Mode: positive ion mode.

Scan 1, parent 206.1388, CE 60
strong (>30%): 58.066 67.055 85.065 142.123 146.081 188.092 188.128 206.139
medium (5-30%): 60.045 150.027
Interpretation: Likely formula C9H19NO4 ([M+H]+, ion C9H20NO4+). Confidence 0.93. RT = 2.6 min.
Annotated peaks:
  58.066: C3H8N+ (loss of C6H12O4)
  60.045: C2H6NO+ (loss of C7H14O3)
  67.055: C5H7+ (loss of C4H13NO4)
  85.065: C5H9O+ (loss of C4H11NO3)
  142.123: C8H16NO+ (loss of CH2O2 + H2O)
  146.081: C6H12NO3+ (loss of C3H8O)
  188.128: C9H18NO3+ (loss of H2O)
  206.139: C9H20NO4+ precursor

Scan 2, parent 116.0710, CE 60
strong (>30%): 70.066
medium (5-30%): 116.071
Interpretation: Composition C5H10NO2+; not identified further. Confidence 0.94. RT = 1.7 min.
Annotated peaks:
  70.066: C4H8N+ (loss of CH2O2)
  116.071: C5H10NO2+ precursor
Candidates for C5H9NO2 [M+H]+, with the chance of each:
  Proline, O=C(O)C1CCCN1 (0.32)
  none of these (0.68)

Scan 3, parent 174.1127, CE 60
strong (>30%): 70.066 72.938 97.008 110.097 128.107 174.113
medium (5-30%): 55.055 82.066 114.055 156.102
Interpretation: Likely formula C8H15NO3 ([M+H]+, ion C8H16NO3+). Confidence 0.97. RT = 2.3 min.
Annotated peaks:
  55.055: C4H7+ (loss of C4H9NO3)
  70.066: C4H8N+ (loss of C4H8O3)
  82.066: C5H8N+ (loss of C3H8O3)
  110.097: C7H12N+ (loss of CH2O2 + H2O)
  114.055: C5H8NO2+ (loss of C3H8O)
  128.107: C7H14NO+ (loss of CH2O2)
  156.102: C8H14NO2+ (loss of H2O)
  174.113: C8H16NO3+ precursor

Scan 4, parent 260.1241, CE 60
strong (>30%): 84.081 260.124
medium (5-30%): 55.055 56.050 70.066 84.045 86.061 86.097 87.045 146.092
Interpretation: Best ion formula, uncertain: C10H18N3O5+. Confidence 0.90. RT = 2.8 min.
Annotated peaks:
  55.055: C4H7+
  56.050: C3H6N+
  70.066: C4H8N+ (loss of C6H10N2O5)
  84.045: C4H6NO+ (loss of C6H12N2O4)
  84.081: C5H10N+ (loss of C5H8N2O5)
  86.061: C4H8NO+ (loss of C6H10N2O4)
  86.097: C5H12N+ (loss of C5H6N2O5)
  87.045: C4H7O2+ (loss of C6H11N3O3)
  146.092: C5H12N3O2+ (loss of C5H6O3)
  260.124: C10H18N3O5+ precursor

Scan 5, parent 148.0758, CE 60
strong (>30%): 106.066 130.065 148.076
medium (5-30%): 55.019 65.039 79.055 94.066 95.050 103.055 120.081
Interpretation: Composition C9H10NO+; not identified further. May be an in-source fragment. Confidence 1.00. RT = 4.0 min.
Annotated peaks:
  55.019: C3H3O+ (loss of C6H7N)
  65.039: C5H5+ (loss of C4H5NO)
  79.055: C6H7+ (loss of C3H3NO)
  94.066: C6H8N+ (loss of C3H2O)
  95.050: C6H7O+ (loss of C3H3N)
  103.055: C8H7+ (loss of CH3NO)
  106.066: C7H8N+ (loss of C2H2O)
  120.081: C8H10N+ (loss of CO)
  130.065: C9H8N+ (loss of H2O)
  148.076: C9H10NO+ precursor

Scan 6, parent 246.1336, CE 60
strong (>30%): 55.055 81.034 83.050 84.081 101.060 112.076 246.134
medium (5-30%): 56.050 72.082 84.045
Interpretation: Composition C11H20NO5+; not identified further. Confidence 0.96. RT = 2.5 min.
Annotated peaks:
  55.055: C4H7+ (loss of C7H13NO5)
  56.050: C3H6N+ (loss of C8H14O5)
  72.082: C4H10N+ (loss of C7H10O5)
  81.034: C5H5O+ (loss of C6H15NO4)
  83.050: C5H7O+ (loss of C6H13NO4)
  84.045: C4H6NO+ (loss of C7H14O4)
  84.081: C5H10N+ (loss of C6H10O5)
  101.060: C5H9O2+ (loss of C6H11NO3)
  112.076: C6H10NO+ (loss of C5H10O4)
  246.134: C11H20NO5+ precursor

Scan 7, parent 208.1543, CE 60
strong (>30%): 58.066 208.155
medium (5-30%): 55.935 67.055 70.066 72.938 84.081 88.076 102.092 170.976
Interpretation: Composition C9H22NO4+; not identified further. Confidence 0.92. RT = 1.9 min.
Annotated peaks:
  58.066: C3H8N+ (loss of C6H14O4)
  67.055: C5H7+ (loss of C4H15NO4)
  70.066: C4H8N+ (loss of C5H14O4)
  84.081: C5H10N+ (loss of C4H12O4)
  88.076: C4H10NO+ (loss of C5H12O3)
  102.092: C5H12NO+ (loss of C4H10O3)
  208.155: C9H22NO4+ precursor

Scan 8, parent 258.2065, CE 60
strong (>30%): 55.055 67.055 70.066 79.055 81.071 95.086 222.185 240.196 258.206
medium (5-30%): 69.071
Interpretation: Likely formula C14H27NO3 ([M+H]+, ion C14H28NO3+). Confidence 0.95. RT = 3.3 min.
Annotated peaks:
  55.055: C4H7+
  67.055: C5H7+ (loss of C9H21NO3)
  69.071: C5H9+ (loss of C9H19NO3)
  70.066: C4H8N+ (loss of C10H20O3)
  79.055: C6H7+ (loss of C8H21NO3)
  81.071: C6H9+ (loss of C8H19NO3)
  95.086: C7H11+ (loss of C7H17NO3)
  222.185: C14H24NO+ (loss of 2 H2O)
  258.206: C14H28NO3+ precursor
Candidates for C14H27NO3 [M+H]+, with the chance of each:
  CC1NC(CCCCCCCC(=O)O)CCC1O (0.46)
  none of these (0.54)

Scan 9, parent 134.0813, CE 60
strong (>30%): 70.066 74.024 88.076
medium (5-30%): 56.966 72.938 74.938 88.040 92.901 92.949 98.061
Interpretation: Likely formula C5H11NO3 ([M+H]+, ion C5H12NO3+). Confidence 0.97. RT = 1.6 min.
Annotated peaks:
  70.066: C4H8N+ (loss of CH2O2 + H2O)
  74.024: C2H4NO2+ (loss of C3H8O)
  88.040: C3H6NO2+ (loss of C2H6O)
  88.076: C4H10NO+ (loss of CH2O2)
  98.061: C5H8NO+ (loss of 2 H2O)

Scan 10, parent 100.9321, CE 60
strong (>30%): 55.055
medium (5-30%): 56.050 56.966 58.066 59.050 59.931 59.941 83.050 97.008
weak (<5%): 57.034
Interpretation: Not annotated. RT = 1.9 min

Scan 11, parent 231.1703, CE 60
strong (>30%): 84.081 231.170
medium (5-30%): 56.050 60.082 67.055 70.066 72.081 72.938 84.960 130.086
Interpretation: Composition C11H23N2O3+; not identified further. Confidence 1.00. RT = 1.8 min.
Annotated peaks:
  56.050: C3H6N+ (loss of C8H17NO3)
  60.082: C3H10N+ (loss of C8H13NO3)
  67.055: C5H7+ (loss of C6H16N2O3)
  70.066: C4H8N+ (loss of C7H15NO3)
  72.081: C4H10N+ (loss of C7H13NO3)
  84.081: C5H10N+ (loss of C6H13NO3)
  130.086: C6H12NO2+ (loss of C5H11NO)
  231.170: C11H23N2O3+ precursor
Candidates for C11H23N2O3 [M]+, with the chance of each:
  (5-acetamido-5-carboxypentyl)-trimethylazanium, CC(=O)NC(CCCC[N+](C)(C)C)C(=O)O (0.50)
  none of these (0.50)

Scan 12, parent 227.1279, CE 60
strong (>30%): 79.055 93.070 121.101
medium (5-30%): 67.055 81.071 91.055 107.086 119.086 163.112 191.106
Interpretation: Likely formula C12H18O4 ([M+H]+, ion C12H19O4+). Confidence 0.88. RT = 3.5 min.
Annotated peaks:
  67.055: C5H7+ (loss of C7H12O4)
  79.055: C6H7+ (loss of C6H12O4)
  81.071: C6H9+ (loss of C6H10O4)
  91.055: C7H7+ (loss of C5H12O4)
  93.070: C7H9+ (loss of C5H10O4)
  107.086: C8H11+ (loss of C4H8O4)
  119.086: C9H11+ (loss of C3H8O4)
  121.101: C9H13+ (loss of C3H6O4)
  163.112: C11H15O+ (loss of CH2O2 + H2O)
Candidates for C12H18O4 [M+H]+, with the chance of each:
  5-[4-(5-oxooxolan-2-yl)butyl]oxolan-2-one, O=C1CCC(CCCCC2CCC(=O)O2)O1 (0.11)
  none of these (0.89)

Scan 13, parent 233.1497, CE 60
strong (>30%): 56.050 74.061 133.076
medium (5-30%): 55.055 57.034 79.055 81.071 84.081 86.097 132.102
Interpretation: Likely formula C10H20N2O4 ([M+H]+, ion C10H21N2O4+). Confidence 0.98. RT = 3.1 min.
Annotated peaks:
  55.055: C4H7+ (loss of C6H14N2O4)
  56.050: C3H6N+ (loss of C7H15NO4)
  57.034: C3H5O+ (loss of C7H16N2O3)
  74.061: C3H8NO+ (loss of C7H13NO3)
  79.055: C6H7+ (loss of C4H14N2O4)
  81.071: C6H9+ (loss of C4H12N2O4)
  84.081: C5H10N+ (loss of C5H11NO4)
  86.097: C5H12N+ (loss of C5H9NO4)
  132.102: C6H14NO2+ (loss of C4H7NO2)
  133.076: C8H9N2+ (loss of C2H12O4)
Candidates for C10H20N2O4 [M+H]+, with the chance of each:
  Threonylleucine, CC(C)CC(NC(=O)C(N)C(C)O)C(=O)O (0.08)
  Thr-Ile, CCC(C)C(NC(=O)C(N)C(C)O)C(=O)O (0.04)
  none of these (0.88)

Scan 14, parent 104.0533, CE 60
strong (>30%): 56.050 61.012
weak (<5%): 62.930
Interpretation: Likely formula C4H9NS ([M+H]+, ion C4H10NS+). Confidence 0.94. RT = 2.7 min.
Annotated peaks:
  56.050: C3H6N+ (loss of CH4S)
  61.012: C2H5S+ (loss of C2H5N)
Candidates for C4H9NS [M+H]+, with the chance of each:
  CSCCC=N (in silico) (0.17)
  1-(methylsulfanylmethyl)aziridine, CSCN1CC1 (0.10)
  N-(methylsulfanylmethyl)ethenamine, C=CNCSC (0.05)
  none of these (0.68)

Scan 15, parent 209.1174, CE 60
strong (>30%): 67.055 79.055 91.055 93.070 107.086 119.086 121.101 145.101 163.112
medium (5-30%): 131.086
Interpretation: Composition C12H17O3+; not identified further. Confidence 0.99. RT = 3.5 min.
Annotated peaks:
  67.055: C5H7+ (loss of C7H10O3)
  79.055: C6H7+ (loss of C6H10O3)
  91.055: C7H7+ (loss of C5H10O3)
  93.070: C7H9+ (loss of C5H8O3)
  107.086: C8H11+ (loss of C4H6O3)
  119.086: C9H11+ (loss of C3H6O3)
  121.101: C9H13+ (loss of C3H4O3)
  131.086: C10H11+ (loss of C2H6O3)
  145.101: C11H13+ (loss of CH2O2 + H2O)
  163.112: C11H15O+ (loss of CH2O2)

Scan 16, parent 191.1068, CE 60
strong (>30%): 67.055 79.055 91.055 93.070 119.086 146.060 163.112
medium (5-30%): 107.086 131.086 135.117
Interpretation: Composition C12H15O2+; not identified further. Confidence 1.00. RT = 3.5 min.
Annotated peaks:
  67.055: C5H7+ (loss of C7H8O2)
  79.055: C6H7+ (loss of C6H8O2)
  91.055: C7H7+ (loss of C5H8O2)
  93.070: C7H9+ (loss of C5H6O2)
  107.086: C8H11+ (loss of C4H4O2)
  119.086: C9H11+ (loss of C3H4O2)
  131.086: C10H11+ (loss of C2H4O2)
  135.117: C10H15+ (loss of C2O2)
  163.112: C11H15O+ (loss of CO)

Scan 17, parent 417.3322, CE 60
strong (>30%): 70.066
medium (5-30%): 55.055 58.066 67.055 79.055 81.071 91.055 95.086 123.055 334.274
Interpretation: Composition C22H45N2O5+; not identified further. Another ion of the same compound would help confirm this. Confidence 0.93. RT = 3.9 min.
Annotated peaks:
  55.055: C4H7+
  58.066: C3H8N+
  67.055: C5H7+
  70.066: C4H8N+
  79.055: C6H7+
  81.071: C6H9+
  91.055: C7H7+
  95.086: C7H11+
  123.055: C6H7N2O+

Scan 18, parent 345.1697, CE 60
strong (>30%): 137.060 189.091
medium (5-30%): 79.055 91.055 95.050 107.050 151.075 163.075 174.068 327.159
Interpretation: Composition C20H25O5+; not identified further. Confidence 0.99. RT = 4.0 min.
Annotated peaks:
  79.055: C6H7+
  91.055: C7H7+
  95.050: C6H7O+
  107.050: C7H7O+
  137.060: C8H9O2+
  151.075: C9H11O2+ (loss of C11H14O3)
  163.075: C10H11O2+ (loss of C10H14O3)
  174.068: C11H10O2+•
  189.091: C12H13O2+ (loss of C8H12O3)

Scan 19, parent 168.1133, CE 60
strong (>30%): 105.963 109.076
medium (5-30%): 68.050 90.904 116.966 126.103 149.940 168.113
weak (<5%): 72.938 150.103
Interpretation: Likely formula C8H13N3O ([M+H]+, ion C8H14N3O+). Confidence 0.97. RT = 2.6 min.
Annotated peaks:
  68.050: C4H6N+ (loss of C4H8N2O)
  109.076: C6H9N2+ (loss of C2H5NO)
  126.103: C6H12N3+ (loss of C2H2O)
  150.103: C8H12N3+ (loss of H2O)
  168.113: C8H14N3O+ precursor
Candidates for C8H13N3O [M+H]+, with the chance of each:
  N-[2-(1-methylimidazol-4-yl)ethyl]acetamide, CC(=O)NCCc1cn(C)cn1 (0.33)
  none of these (0.67)

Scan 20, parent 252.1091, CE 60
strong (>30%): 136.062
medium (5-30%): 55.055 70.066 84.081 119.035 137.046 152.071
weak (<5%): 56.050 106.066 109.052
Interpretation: Likely formula C10H13N5O3 ([M+H]+, ion C10H14N5O3+). Confidence 0.99. RT = 2.9 min.
Annotated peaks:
  55.055: C4H7+ (loss of C6H7N5O3)
  70.066: C4H8N+ (loss of C6H6N4O3)
  84.081: C5H10N+ (loss of C5H4N4O3)
  106.066: C7H8N+ (loss of C3H6N4O3)
  119.035: C5H3N4+ (loss of C5H11NO3)
  136.062: C5H6N5+ (loss of C5H8O3)
  137.046: C5H5N4O+ (loss of C5H9NO2)
  152.071: C8H10NO2+ (loss of C2H4N4O)
Candidates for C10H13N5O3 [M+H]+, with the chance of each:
  N=C1N=CN=C2C1N=CN2C1CC(O)C(CO)O1 (0.30)
  5'-deoxyadenosine, CC1OC(n2cnc3c(N)ncnc32)C(O)C1O (0.04)
  none of these (0.66)

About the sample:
Organism: Rattus norvegicus
MS platform: Thermo Q Exactive Orbitrap
Sample: material: feces; health: CCl4-induced liver fibrosis; treatment: Rhododendron molle extract; dose: 0.07875 g/kg body weight; time: 2 weeks; concentration: 0.07875g/kg (body weight)
Title: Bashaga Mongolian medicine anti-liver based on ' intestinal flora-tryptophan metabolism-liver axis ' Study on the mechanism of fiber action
